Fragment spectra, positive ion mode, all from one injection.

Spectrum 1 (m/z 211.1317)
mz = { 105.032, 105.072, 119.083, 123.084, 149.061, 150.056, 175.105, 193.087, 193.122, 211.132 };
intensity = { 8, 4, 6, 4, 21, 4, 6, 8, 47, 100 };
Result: Ion formula C12H19O3+; adduct and structure open. (p = 0.94). Observed at 5.4 min.
Peaks: 105.032 = C7H5O+ | 149.061 = C9H9O2+ | 193.122 = C12H17O2+ | 211.132 = C12H19O3+ precursor

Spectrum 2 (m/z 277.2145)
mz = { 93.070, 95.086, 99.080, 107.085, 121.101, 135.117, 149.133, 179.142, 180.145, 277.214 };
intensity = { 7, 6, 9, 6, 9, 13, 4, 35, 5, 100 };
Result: Ion formula C18H29O2+; adduct and structure open. (p = 1.00). Observed at 6.1 min.
Peaks: 93.070 = C7H9+ | 95.086 = C7H11+ | 99.080 = C6H11O+ | 107.085 = C8H11+ | 121.101 = C9H13+ | 135.117 = C10H15+ | 149.133 = C11H17+ | 179.142 = C12H19O+ | 277.214 = C18H29O2+ precursor

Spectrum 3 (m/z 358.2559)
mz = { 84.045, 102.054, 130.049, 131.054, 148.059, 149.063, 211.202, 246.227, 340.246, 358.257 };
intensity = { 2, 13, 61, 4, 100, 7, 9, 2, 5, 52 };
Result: Level 2: C19H35NO5 | [M+H]+ | OC(=O)C(CCC(=O)O)NC(=O)CCCCCCCCCCCCC Branching and double-bond position are not determined by this spectrum. Observed at 5.8 min.
Peaks: 84.045 = C4H6NO+ | 102.054 = C4H8NO2+ | 130.049 = C5H8NO3+ | 148.059 = C5H10NO4+ | 340.246 = C19H34NO4+ | 358.257 = C19H36NO5+ precursor

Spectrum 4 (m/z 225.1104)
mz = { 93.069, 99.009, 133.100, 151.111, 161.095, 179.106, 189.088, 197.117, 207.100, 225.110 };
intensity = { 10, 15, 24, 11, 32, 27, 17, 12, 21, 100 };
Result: Ion formula C12H17O4+; adduct and structure open. (p = 0.98). Observed at 3.5 min.
Peaks: 93.069 = C7H9+ | 99.009 = C4H3O3+ | 133.100 = C10H13+ | 151.111 = C10H15O+ | 161.095 = C11H13O+ | 179.106 = C11H15O2+ | 197.117 = C11H17O3+ | 207.100 = C12H15O3+ | 225.110 = C12H17O4+ precursor

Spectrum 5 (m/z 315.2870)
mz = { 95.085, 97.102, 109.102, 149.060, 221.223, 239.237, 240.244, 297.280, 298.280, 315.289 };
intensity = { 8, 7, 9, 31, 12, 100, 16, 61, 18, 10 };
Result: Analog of Ceratodictyol (CCCCCCCCCCC(O)C=CCCCOCC(O)CO); mass difference -15.9949, -O. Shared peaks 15, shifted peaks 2. So [M+H]+ of C19H38O3. The link is tentative. Observed at 7.9 min.
Peaks: 95.085 = C7H11+ | 97.102 = C7H13+ | 109.102 = C8H13+ | 239.237 = C16H31O+ | 297.280 = C19H37O2+ | 315.289 = C19H39O3+ precursor

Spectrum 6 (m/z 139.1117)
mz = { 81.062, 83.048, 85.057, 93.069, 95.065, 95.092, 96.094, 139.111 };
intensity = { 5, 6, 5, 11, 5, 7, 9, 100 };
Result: Ion formula C9H15O+; adduct and structure open. (p = 0.98). Observed at 4.3 min.
Peaks: 83.048 = C5H7O+ | 93.069 = C7H9+ | 139.111 = C9H15O+ precursor
Candidates for C9H14O [M+H]+, with the chance of each: Isophorone, CC1=CC(=O)CC(C)(C)C1, p=0.17 | not listed, p=0.83

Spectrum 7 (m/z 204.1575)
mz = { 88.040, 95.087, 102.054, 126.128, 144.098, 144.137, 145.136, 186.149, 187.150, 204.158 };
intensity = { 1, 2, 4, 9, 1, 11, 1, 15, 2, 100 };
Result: C10H22NO3+; most likely C10H21NO3 as [M+H]+. No structure assigned. Class: Carboxylic acids and derivatives. (p = 0.98). Observed at 2.2 min.
Peaks: 88.040 = C3H6NO2+ | 95.087 = C7H11+ | 102.054 = C4H8NO2+ | 126.128 = C8H16N+ | 144.137 = C8H18NO+ | 186.149 = C10H20NO2+ | 204.158 = C10H22NO3+ precursor

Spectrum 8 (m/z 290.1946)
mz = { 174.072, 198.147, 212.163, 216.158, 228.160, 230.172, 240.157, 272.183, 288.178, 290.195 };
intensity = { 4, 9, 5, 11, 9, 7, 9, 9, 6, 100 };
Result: Ion formula probably C14H28NO5+. (p = 0.57). Observed at 2.7 min.
Peaks: 198.147 = C11H20NO2+ | 212.163 = C12H22NO2+ | 216.158 = C11H22NO3+ | 228.160 = C12H22NO3+ | 240.157 = C13H22NO3+ | 272.183 = C14H26NO4+ | 290.195 = C14H28NO5+ precursor

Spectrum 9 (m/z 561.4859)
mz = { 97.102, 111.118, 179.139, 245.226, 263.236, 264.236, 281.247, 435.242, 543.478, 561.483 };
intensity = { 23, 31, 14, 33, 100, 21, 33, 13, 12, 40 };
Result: Ion formula C36H65O4+; adduct and structure open. Class: Fatty Acyls. (p = 1.00). Observed at 7.3 min.
Peaks: 97.102 = C7H13+ | 111.118 = C8H15+ | 245.226 = C18H29+ | 263.236 = C18H31O+ | 281.247 = C18H33O2+ | 543.478 = C36H63O3+ | 561.483 = C36H65O4+ precursor

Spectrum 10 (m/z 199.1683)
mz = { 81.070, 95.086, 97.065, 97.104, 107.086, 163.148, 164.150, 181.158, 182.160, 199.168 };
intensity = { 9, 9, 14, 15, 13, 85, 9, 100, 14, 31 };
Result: Ion formula C12H23O2+; adduct and structure open. Class: Lactones. (p = 1.00). Observed at 5.9 min.
Peaks: 81.070 = C6H9+ | 95.086 = C7H11+ | 97.065 = C6H9O+ | 107.086 = C8H11+ | 163.148 = C12H19+ | 181.158 = C12H21O+ | 199.168 = C12H23O2+ precursor

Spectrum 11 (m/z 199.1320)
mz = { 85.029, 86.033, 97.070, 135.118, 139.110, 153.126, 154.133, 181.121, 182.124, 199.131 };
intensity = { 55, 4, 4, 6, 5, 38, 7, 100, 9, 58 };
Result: C11H19O3+; most likely C11H18O3 as [M+H]+. No structure assigned. (p = 0.90). Observed at 3.7 min.
Peaks: 85.029 = C4H5O2+ | 135.118 = C10H15+ | 139.110 = C9H15O+ | 153.126 = C10H17O+ | 181.121 = C11H17O2+ | 199.131 = C11H19O3+ precursor
Candidates for C11H18O3 [M+H]+, with the chance of each: 4-(4-methylcyclohexyl)-4-oxobutanoic acid, CC1CCC(C(=O)CCC(=O)O)CC1, p=0.13 | 2-hexyl-6-methyl-1,3-dioxin-4-one, CCCCCCC1OC(=O)C=C(C)O1, p=0.07 | CCCCCC(=O)CC1CCC(=O)O1 (in silico), p=0.03 | not listed, p=0.77

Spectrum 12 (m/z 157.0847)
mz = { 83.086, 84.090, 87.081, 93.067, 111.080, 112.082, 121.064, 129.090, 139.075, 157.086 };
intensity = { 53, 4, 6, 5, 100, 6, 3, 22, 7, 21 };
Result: Ion formula C8H13O3+; adduct and structure open. (p = 1.00). Observed at 2.6 min.
Peaks: 83.086 = C6H11+ | 87.081 = C5H11O+ | 111.080 = C7H11O+ | 129.090 = C7H13O2+ | 139.075 = C8H11O2+ | 157.086 = C8H13O3+ precursor

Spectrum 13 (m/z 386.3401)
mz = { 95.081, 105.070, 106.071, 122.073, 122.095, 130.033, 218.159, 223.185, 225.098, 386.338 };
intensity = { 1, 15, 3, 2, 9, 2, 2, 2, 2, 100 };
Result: C26H44NO+; most likely C26H43NO as [M+H]+. No structure assigned. Class: Fatty Acyls. (p = 0.94). Observed at 8.2 min.
Peaks: 105.070 = C8H9+ | 122.095 = C8H12N+ | 386.338 = C26H44NO+ precursor

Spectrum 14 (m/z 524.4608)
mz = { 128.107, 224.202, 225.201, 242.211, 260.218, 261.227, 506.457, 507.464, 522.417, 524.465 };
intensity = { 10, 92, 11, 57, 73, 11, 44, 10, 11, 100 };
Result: Ion formula C32H62NO4+; adduct and structure open. (p = 1.00). Observed at 8.8 min.
Peaks: 128.107 = C7H14NO+ | 224.202 = C14H26NO+ | 242.211 = C14H28NO2+ | 506.457 = C32H60NO3+ | 524.465 = C32H62NO4+ precursor

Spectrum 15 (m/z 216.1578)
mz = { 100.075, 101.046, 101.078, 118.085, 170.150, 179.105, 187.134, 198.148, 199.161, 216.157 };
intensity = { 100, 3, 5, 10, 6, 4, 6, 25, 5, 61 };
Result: C11H22NO3+; most likely C11H21NO3 as [M+H]+. No structure assigned. (p = 0.94). Observed at 3.2 min.
Peaks: 100.075 = C5H10NO+ | 118.085 = C5H12NO2+ | 187.134 = C10H19O3+ | 198.148 = C11H20NO2+ | 216.157 = C11H22NO3+ precursor

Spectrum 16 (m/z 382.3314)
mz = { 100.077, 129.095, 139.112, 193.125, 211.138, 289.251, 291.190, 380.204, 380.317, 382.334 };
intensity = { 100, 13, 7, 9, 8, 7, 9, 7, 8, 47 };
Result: Ion formula C23H44NO3+; adduct and structure open. (p = 0.95). Observed at 7.1 min.
Peaks: 100.077 = C5H10NO+ | 139.112 = C9H15O+ | 289.251 = C20H33O+ | 382.334 = C23H44NO3+ precursor

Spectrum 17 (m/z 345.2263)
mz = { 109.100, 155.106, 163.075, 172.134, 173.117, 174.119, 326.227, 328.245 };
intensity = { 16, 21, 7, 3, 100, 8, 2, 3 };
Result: Ion formula C18H33O6+; adduct and structure open. (p = 0.96). Observed at 3.4 min.
Peaks: 109.100 = C8H13+ | 155.106 = C9H15O2+ | 163.075 = C10H11O2+ | 173.117 = C9H17O3+

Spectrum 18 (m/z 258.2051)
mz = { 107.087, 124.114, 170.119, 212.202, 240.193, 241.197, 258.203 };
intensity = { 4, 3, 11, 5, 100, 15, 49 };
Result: C14H28NO3+; most likely C14H27NO3 as [M+H]+. No structure assigned. (p = 0.90). Observed at 4.2 min.
Peaks: 170.119 = C9H16NO2+ | 212.202 = C13H26NO+ | 240.193 = C14H26NO2+
Candidates for C14H27NO3 [M+H]+, with the chance of each: CC1NC(CCCCCCCC(=O)O)CCC1O, p=0.20 | not listed, p=0.80

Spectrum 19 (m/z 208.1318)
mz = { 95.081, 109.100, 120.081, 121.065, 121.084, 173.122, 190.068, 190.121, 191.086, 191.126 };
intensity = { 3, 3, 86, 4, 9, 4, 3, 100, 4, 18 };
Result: Ion formula C12H18NO2+; adduct and structure open. (p = 0.99). Observed at 3.0 min.
Peaks: 120.081 = C8H10N+ | 190.121 = C12H16NO+

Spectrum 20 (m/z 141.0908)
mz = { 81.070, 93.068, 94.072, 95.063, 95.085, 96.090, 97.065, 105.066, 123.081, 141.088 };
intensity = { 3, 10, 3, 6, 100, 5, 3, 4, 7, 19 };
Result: C8H13O2+; most likely C8H12O2 as [M+H]+. No structure assigned. (p = 0.95). Observed at 2.8 min.
Peaks: 93.068 = C7H9+ | 95.085 = C7H11+ | 123.081 = C8H11O+

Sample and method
Sample origin: Homo sapiens
Instrument: maXis
Clinical group: deceased
Treatment: decomposition of donor body outdoors
Method: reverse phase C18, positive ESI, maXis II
Material: skin swab
Extract: 80% methanol
Title: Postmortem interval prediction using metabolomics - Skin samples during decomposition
